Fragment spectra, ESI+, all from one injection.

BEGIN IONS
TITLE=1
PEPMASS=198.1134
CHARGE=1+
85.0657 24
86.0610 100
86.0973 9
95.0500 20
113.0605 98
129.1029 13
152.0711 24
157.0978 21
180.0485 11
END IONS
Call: C10H16NO3+; most likely C10H15NO3 as [M+H]+. No structure assigned. (p = 0.91). RT 165 s.
Peak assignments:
  85.0657 = C5H9O+
  86.0610 = C4H8NO+
  86.0973 = C5H12N+
  95.0500 = C6H7O+
  113.0605 = C6H9O2+
  152.0711 = C8H10NO2+
Chance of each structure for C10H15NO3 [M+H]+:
  CC(=O)CCCC(=O)N1CCCC1=O (in silico) (19%)
  not listed (81%)

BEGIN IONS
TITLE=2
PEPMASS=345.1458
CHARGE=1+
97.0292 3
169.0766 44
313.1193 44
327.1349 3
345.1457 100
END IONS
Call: C18H21N2O5+; most likely C18H20N2O5 as [M+H]+. No structure assigned. (p = 0.88). RT 166 s.
Peak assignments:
  97.0292 = C5H5O2+
  169.0766 = C11H9N2+
  313.1193 = C17H17N2O4+
  327.1349 = C18H19N2O4+
  345.1457 = C18H21N2O5+ (precursor)

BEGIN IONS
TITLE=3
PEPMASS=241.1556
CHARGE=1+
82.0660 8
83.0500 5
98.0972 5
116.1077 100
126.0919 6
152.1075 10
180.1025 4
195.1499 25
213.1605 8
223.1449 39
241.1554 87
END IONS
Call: C12H21N2O3+; most likely C12H20N2O3 as [M+H]+. No structure assigned. (p = 0.88). RT 167 s.
Peak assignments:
  82.0660 = C5H8N+
  83.0500 = C5H7O+
  98.0972 = C6H12N+
  116.1077 = C6H14NO+
  126.0919 = C7H12NO+
  152.1075 = C9H14NO+
  180.1025 = C10H14NO2+
  195.1499 = C11H19N2O+
  213.1605 = C11H21N2O2+
  223.1449 = C12H19N2O2+
  241.1554 = C12H21N2O3+ (precursor)

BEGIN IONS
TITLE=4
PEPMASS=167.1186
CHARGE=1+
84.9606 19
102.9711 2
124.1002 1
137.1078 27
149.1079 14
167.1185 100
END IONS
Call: Composition C9H15N2O+; not identified further. (p = 0.99). RT 167 s.
Peak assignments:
  137.1078 = C8H13N2+
  149.1079 = C9H13N2+
  167.1185 = C9H15N2O+ (precursor)

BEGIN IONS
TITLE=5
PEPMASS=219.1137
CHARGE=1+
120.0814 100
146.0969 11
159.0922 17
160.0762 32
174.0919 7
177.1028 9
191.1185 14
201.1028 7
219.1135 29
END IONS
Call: C12H15N2O2+; most likely C12H14N2O2 as [M+H]+. No structure assigned. (p = 0.89). RT 167 s.
Peak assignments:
  120.0814 = C8H10N+
  146.0969 = C10H12N+
  159.0922 = C10H11N2+
  160.0762 = C10H10NO+
  174.0919 = C11H12NO+
  177.1028 = C10H13N2O+
  191.1185 = C11H15N2O+
  201.1028 = C12H13N2O+
  219.1135 = C12H15N2O2+ (precursor)
Chance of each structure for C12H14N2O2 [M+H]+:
  Cyclo(L-Phe-Ala), CC1NC(=O)C(Cc2ccccc2)NC1=O (31%)
  not listed (69%)

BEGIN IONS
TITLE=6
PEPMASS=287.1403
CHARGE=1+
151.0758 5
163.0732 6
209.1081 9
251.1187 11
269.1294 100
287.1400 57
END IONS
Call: C16H19N2O3+; most likely C16H18N2O3 as [M+H]+. No structure assigned. Class: Harmala alkaloids. (p = 0.98). RT 167 s.
Peak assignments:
  151.0758 = C9H11O2+
  209.1081 = C14H13N2+
  251.1187 = C16H15N2O+
  269.1294 = C16H17N2O2+
  287.1400 = C16H19N2O3+ (precursor)
Chance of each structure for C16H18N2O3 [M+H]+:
  OCC(O)C(O)CCc1nccc2c1[nH]c1ccccc12 (in silico) (11%)
  not listed (89%)

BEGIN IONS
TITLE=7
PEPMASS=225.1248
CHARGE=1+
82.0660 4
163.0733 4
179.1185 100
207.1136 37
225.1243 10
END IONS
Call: C11H17N2O3+; most likely C11H16N2O3 as [M+H]+. No structure assigned. Class: Carboxylic acids and derivatives. (p = 0.89). RT 168 s.
Peak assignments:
  82.0660 = C5H8N+
  179.1185 = C10H15N2O+
  207.1136 = C11H15N2O2+
  225.1243 = C11H17N2O3+ (precursor)
Chance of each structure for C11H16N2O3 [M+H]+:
  O=C1C2CCCN2C(=O)C2(O)CCCCN12 (in silico) (6%)
  O=C1C2CCCCN2C(=O)C2(O)CCCN12 (in silico) (6%)
  not listed (88%)

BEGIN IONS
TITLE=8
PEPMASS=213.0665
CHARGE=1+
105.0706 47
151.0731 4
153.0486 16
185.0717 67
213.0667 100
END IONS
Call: C12H9N2O2+; most likely C12H8N2O2 as [M+H]+. No structure assigned. (p = 0.98). RT 168 s.
Peak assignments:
  185.0717 = C11H9N2O+
  213.0667 = C12H9N2O2+ (precursor)
Chance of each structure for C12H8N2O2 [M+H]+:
  9H-pyrido[3,4-b]indole-3-carboxylic acid, O=C(O)c1cc2c(cn1)[nH]c1ccccc12 (18%)
  9H-Pyrido[3,4-b]indole-1-carboxylic acid, O=C(O)c1nccc2c1[nH]c1ccccc12 (4%)
  not listed (78%)

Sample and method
Listed for the study as a whole: Epicoccum, Bacillus
Instrument: Q Exactive
Preparation in this study: Crude extracts of 1 L cultures grown for 1 week; analysed on a Q Exactive mass spectrometer.
Sample: setting: light; material: crude extract of culture; time: 1 week
Project: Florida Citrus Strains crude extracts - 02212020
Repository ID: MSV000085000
